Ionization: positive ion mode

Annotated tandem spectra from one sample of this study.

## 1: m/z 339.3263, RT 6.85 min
**very strong, >50%** 303.3045 [C22H39+ (loss of 2 H2O)] 321.3134 [C22H41O+ (loss of H2O)]
**strong, 15-50%** 85.1007 [C6H13+] 97.1005 [C7H13+] 135.1165 [C10H15+] 139.1106 [C9H15O+] 149.1337 153.1263 [C10H17O+] 163.1490 [C12H19+] 167.1426 [C11H19O+] 181.1596 [C12H21O+] 191.1823 195.1771 205.1945 209.1896 [C14H25O+] 213.1861 [C13H25O2+] 223.2063 [C15H27O+] 304.3080 322.3210 339.3282 [C22H43O2+ (precursor)]
**medium, 4-15%** 81.0697 [C6H9+] 177.1639 [C13H21+]
Annotation: The ion is C22H43O2+. Class: Fatty Acyls. (p = 1.00)

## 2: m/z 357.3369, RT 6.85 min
**very strong, >50%** 81.0684 83.0859 [C6H11+] 85.0993 97.1024 111.1172 [C8H15+] 121.0994 125.0956 [C8H13O+] 149.1304 153.1290 163.1488 [C12H19+] 303.3034 [C22H39+ (loss of 3 H2O)] 321.3158 [C22H41O+ (loss of 2 H2O)]
**strong, 15-50%** 95.0848 [C7H11+] 107.0846 [C8H11+] 111.0799 [C7H11O+] 115.0753 [C6H11O2+] 123.1166 [C9H15+] 139.1111 [C9H15O+] 167.1429 [C11H19O+] 177.1628 [C13H21+] 181.1583 [C12H21O+] 223.2059
Annotation: C22H45O3+; most likely C22H44O3 as [M+H]+. No structure assigned. Class: Fatty Acyls. (p = 0.97).
Possible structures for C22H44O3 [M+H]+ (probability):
- 22-hydroxydocosanoate, O=C(O)CCCCCCCCCCCCCCCCCCCCCO, p=0.31
- 9-hydroxydocosanoic acid, CCCCCCCCCCCCCC(O)CCCCCCCC(=O)O, p=0.03
- other, p=0.66

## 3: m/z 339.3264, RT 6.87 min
**very strong, >50%** 303.3057 [C22H39+ (loss of 2 H2O)] 321.3149 [C22H41O+ (loss of H2O)]
**strong, 15-50%** 83.0846 [C6H11+] 85.1012 [C6H13+] 139.1111 [C9H15O+] 149.1335 163.1489 [C12H19+] 167.1431 [C11H19O+] 171.1397 177.1618 181.1584 [C12H21O+] 191.1785 195.1744 [C13H23O+] 205.1935 209.1903 [C14H25O+] 223.2050 [C15H27O+] 233.2261 265.2517 [C18H33O+ (loss of C4H10O)] 304.3092 322.3206 337.1017 339.3264 [C22H43O2+ (precursor)]
Annotation: Lipid FA 22:1 (C22H42O2, [M+H]+); chains and positions are not fixed. (p = 0.93)

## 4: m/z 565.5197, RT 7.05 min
**very strong, >50%** 265.2526 [C18H33O+]
**strong, 15-50%** 247.2434 [C18H31+] 283.2628 [C18H35O2+] 529.5000 [C36H65O2+ (loss of 2 H2O)]
**medium, 4-15%** 81.0688 [C6H9+] 83.0855 [C6H11+] 95.0852 [C7H11+] 97.0660 97.1013 [C7H13+] 111.0787 111.1141 135.1160 [C10H15+] 151.1469 [C11H19+] 153.1244 157.1207 163.1488 [C12H19+] 167.1418 [C11H19O+] 181.1575 [C12H21O+] 195.1748 [C13H23O+] 199.1691 [C12H23O2+] 213.1837 [C13H25O2+] 266.2572
Annotation: The ion is C36H69O4+. Class: Fatty Acyls. (p = 1.00)

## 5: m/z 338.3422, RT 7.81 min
**very strong, >50%** 338.3428 [C22H44NO+ (precursor)]
**strong, 15-50%** 321.3152 [C22H41O+ (loss of NH3)]
**medium, 4-15%** 111.1166 [C8H15+] 303.3052 [C22H39+ (loss of H2O + NH3)]
**weak, <4%** 83.0835 97.1000 [C7H13+] 109.1021 [C8H13+] 123.1159 [C9H15+] 125.1306 135.1186 149.1318 [C11H17+] 156.1365 184.1713 195.1819 198.1874 212.2021 [C13H26NO+] 213.2052 226.2150 [C14H28NO+] 254.2469 [C16H32NO+ (loss of C6H12)] 268.2658 304.3107 322.3208
Annotation: C22H44NO+; most likely C22H43NO as [M+H]+. No structure assigned. Class: Fatty Acyls. (p = 0.95)
